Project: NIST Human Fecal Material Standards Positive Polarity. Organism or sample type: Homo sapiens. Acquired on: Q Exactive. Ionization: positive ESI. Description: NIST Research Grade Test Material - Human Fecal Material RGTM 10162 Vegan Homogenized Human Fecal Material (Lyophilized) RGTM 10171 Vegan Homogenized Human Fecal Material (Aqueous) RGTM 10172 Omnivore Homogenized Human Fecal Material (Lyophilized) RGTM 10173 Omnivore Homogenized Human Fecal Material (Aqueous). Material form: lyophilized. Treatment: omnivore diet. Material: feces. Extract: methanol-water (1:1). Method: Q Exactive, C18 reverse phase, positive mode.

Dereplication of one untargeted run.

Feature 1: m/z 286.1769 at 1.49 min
s (>40%): 70.0655 [C4H8N+] 127.0871 [C6H11N2O+] 86.0966 [C5H12N+]
m (10-40%): 155.0817 [C7H11N2O2+] 116.0710 [C5H10NO2+] 72.0811 [C4H10N+] 140.0348 [C6H6NO3+] 84.0810 [C5H10N+] 142.1231 [C8H16NO+] 129.1027 [C6H13N2O+] 286.1771 [precursor] 144.1388 [C8H18NO+] 176.1078 [C11H14NO+]
w (<10%): 208.8841 128.0711 [C6H10NO2+] 184.1085 [C8H14N3O2+] 131.0499 [C9H7O+] 159.0919 [C10H11N2+]
Likely formula C13H23N3O4 ([M+H]+, ion C13H24N3O4+).
Chance of each structure for C13H23N3O4 [M+H]+: Gly-Pro-Ile, CCC(C)C(NC(=O)C1CCCN1C(=O)CN)C(=O)O 0.15; Gly-Pro-Leu, CC(C)CC(NC(=O)C1CCCN1C(=O)CN)C(=O)O 0.10; none of these 0.75

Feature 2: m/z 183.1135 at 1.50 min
s (>40%): 124.0762 [C7H10NO+ loss of C2H5NO] 113.9641 166.0867 [C9H12NO2+ loss of NH3]
m (10-40%): 183.1135 [precursor] 141.9591 138.0919 [C8H12NO+ loss of CH3NO] 131.9747 72.9375 137.0603 [C8H9O2+ loss of CH6N2] 159.9695 110.0604 [C6H8NO+ loss of C3H7NO]
w (<10%): 125.0795 165.0551 90.9479 167.0898 97.9690 138.0556 [C7H8NO2+ loss of C2H7N]
Ion formula C9H15N2O2+; adduct and structure open. This ion alone may not settle the call.

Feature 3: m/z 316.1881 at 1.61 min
s (>40%): 116.0710 [C5H10NO2+] 173.1290 [C8H17N2O2+]
m (10-40%): 86.0967 [C5H12N+] 70.0656 [C4H8N+]
w (<10%): 210.1357 201.1244 [C9H17N2O3+] 107.0494 87.0556 117.0743 174.1324 192.1247 84.0811 [C5H10N+] 199.1819
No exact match. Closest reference: H-thr-pro-oh, CC(O)C(N)C(=O)N1CCCC1C(=O)O ([M+H]+ 217.1183), shifted by +99.0684 (+C5H9NO). (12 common, 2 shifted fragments) Likely C14H25N3O5, observed as [M+H]+. The link is tentative.

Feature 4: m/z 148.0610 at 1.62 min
s (>40%): 84.0447 [C4H6NO+ loss of CH2O2 + H2O]
m (10-40%): 102.0553 [C4H8NO2+ loss of CH2O2] 130.0504 [C5H8NO3+ loss of H2O]
w (<10%): 148.0610 [precursor] 84.0810 59.0497 85.0481
[M+H]+ of glutamic acid (C5H9NO4); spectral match. NC(CCC(=O)O)C(=O)O. (Carboxylic acids and derivatives)

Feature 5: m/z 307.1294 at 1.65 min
s (>40%): 307.1292 [precursor] 230.1055 [C13H14N2O2+•] 248.1161 [C13H16N2O3+•]
m (10-40%): 289.1185 [C15H17N2O4+ loss of H2O] 86.0967 [C5H12N+]
w (<10%): 211.1064 231.1094 84.0811 [C5H10N+] 70.0656 [C4H8N+] 213.0791 101.0599 [C5H9O2+] 72.0812 [C4H10N+] 292.1056 128.0710 [C6H10NO2+] 138.0531 274.0952 55.0548 [C4H7+] 130.0865 [C6H12NO2+]
Best ion formula, uncertain: C15H19N2O5+.

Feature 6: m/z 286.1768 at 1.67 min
s (>40%): 116.0710 [C5H10NO2+] 143.1185 [C7H15N2O+]
m (10-40%): 70.0656 [C4H8N+] 86.0967 [C5H12N+]
w (<10%): 84.0810 [C5H10N+] 128.1074 [C7H14NO+] 127.0872 [C6H11N2O+] 171.1131 [C8H15N2O2+] 75.0557 [C2H7N2O+] 117.0743 268.1010 155.0821 [C7H11N2O2+] 72.0813 [C4H10N+] 188.0690 129.1028 [C6H13N2O+]
Likely formula C13H23N3O4 ([M+H]+, ion C13H24N3O4+). Class: Carboxylic acids and derivatives.
Chance of each structure for C13H23N3O4 [M+H]+: Gly-Ile-Pro, CCC(C)C(NC(=O)CN)C(=O)N1CCCC1C(=O)O 0.46; Gly-Leu-Pro, CC(C)CC(NC(=O)CN)C(=O)N1CCCC1C(=O)O 0.04; none of these 0.50

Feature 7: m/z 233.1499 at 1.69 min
s (>40%): 146.1181 [C7H16NO2+ loss of C3H5NO2] 86.0967 [C5H12N+] 173.1291 [C8H17N2O2+ loss of C2H4O2] 102.0553 [C4H8NO2+] 188.0715
m (10-40%): 193.9309 60.0450 [C2H6NO+] 104.0709 [C4H10NO2+] 146.0607 233.1494 [precursor] 74.0604 [C3H8NO+] 211.9411
w (<10%): 111.0445 [C6H7O2+] 174.1324 87.0555 [C3H7N2O+] 189.0749 170.9146 147.1216
Likely formula C10H20N2O4 ([M+H]+, ion C10H21N2O4+). Class: Carboxylic acids and derivatives.
Chance of each structure for C10H20N2O4 [M+H]+: COC(=O)C(CC(C)C)NC(=O)C(N)CO (in silico) 0.10; CCC(C)C(NC(=O)C(N)CO)C(=O)OC (in silico) 0.04; none of these 0.86

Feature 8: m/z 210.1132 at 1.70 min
s (>40%): 210.1132 [precursor]
m (10-40%): 96.0446 [C5H6NO+]
w (<10%): 193.9309 69.0703 [C5H9+] 187.9177 120.0813 [C8H10N+ loss of C3H6O3] 110.0604 [C6H8NO+] 73.0288 [C3H5O2+] 192.1025 [C11H14NO2+ loss of H2O] 86.0967 [C5H12N+] 73.0652 [C4H9O+] 164.1075 [C10H14NO+ loss of CH2O2] 193.0980 97.0480 164.0709 [C9H10NO2+ loss of C2H6O] 165.1029 122.0969 [C8H12N+ loss of C3H4O3] 70.0655 [C4H8N+]
Ion formula C11H16NO3+; adduct and structure open.

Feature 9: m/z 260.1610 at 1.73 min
s (>40%): 166.0868 [C9H12NO2+ loss of C2H10N2O2] 226.1079 86.0967 [C5H12N+] 141.1029 [C7H13N2O+] 201.1243 [C9H17N2O3+ loss of C2H5NO] 141.0665 [C6H9N2O2+] 200.1402 [C9H18N3O2+ loss of C2H4O2] 146.1181 [C7H16NO2+]
m (10-40%): 243.1344 [C11H19N2O4+ loss of NH3] 69.0703 [C5H9+] 87.0556 [C3H7N2O+] 232.1086 120.0450 [C7H6NO+] 188.0714 120.0813 [C8H10N+] 84.0811 [C5H10N+] 70.0656 [C4H8N+] 183.1132 [C9H15N2O2+ loss of C2H7NO2]
Likely formula C11H21N3O4 ([M+H]+, ion C11H22N3O4+). Class: Carboxylic acids and derivatives.
Chance of each structure for C11H21N3O4 [M+H]+: CCC(C)C(NC(=O)C(N)CC(N)=O)C(=O)OC (in silico) 0.10; none of these 0.90

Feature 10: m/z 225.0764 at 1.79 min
s (>40%): 179.0708 [C10H11O3+ loss of CH2O2] 161.0600 [C10H9O2+ loss of CH2O2 + H2O]
m (10-40%): 207.0659 [C11H11O4+ loss of H2O] 123.0444 [C7H7O2+] 180.0742 151.0758 [C9H11O2+ loss of C2H2O3]
w (<10%): 126.0555 149.0601 [C9H9O2+ loss of C2H4O3] 162.0633 133.0653 [C9H9O+ loss of C2H4O4] 101.0600 [C5H9O2+] 180.0660
Likely formula C11H12O5 ([M+H]+, ion C11H13O5+).

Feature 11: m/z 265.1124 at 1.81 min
s (>40%): 122.0717 [C6H8N3+] 120.0813 [C8H10N+]
m (10-40%): 144.0484 [C6H10NOS+]
w (<10%): 123.0751 121.0846 86.0968 [C5H12N+]
Ion formula C12H17N4OS+; adduct and structure open. Class: Diazines.

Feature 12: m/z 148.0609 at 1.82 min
s (>40%): 84.0447 [C4H6NO+ loss of CH2O2 + H2O]
m (10-40%): 102.0552 [C4H8NO2+ loss of CH2O2] 130.0504 [C5H8NO3+ loss of H2O]
w (<10%): 84.0811 148.0609 [precursor] 130.9670 130.0868 121.0288 73.0653 [C4H9O+ loss of CHNO3] 56.0502 [C3H6N+ loss of C2H4O4] 85.0481 88.0397 [C3H6NO2+ loss of C2H4O2]
C5H9NO4, seen as [M+H]+; assigned to glutamic acid, NC(CCC(=O)O)C(=O)O. Class: Carboxylic acids and derivatives.
Chance of each structure for C5H9NO4 [M+H]+: glutamic acid, NC(CCC(=O)O)C(=O)O 0.91; none of these 0.09
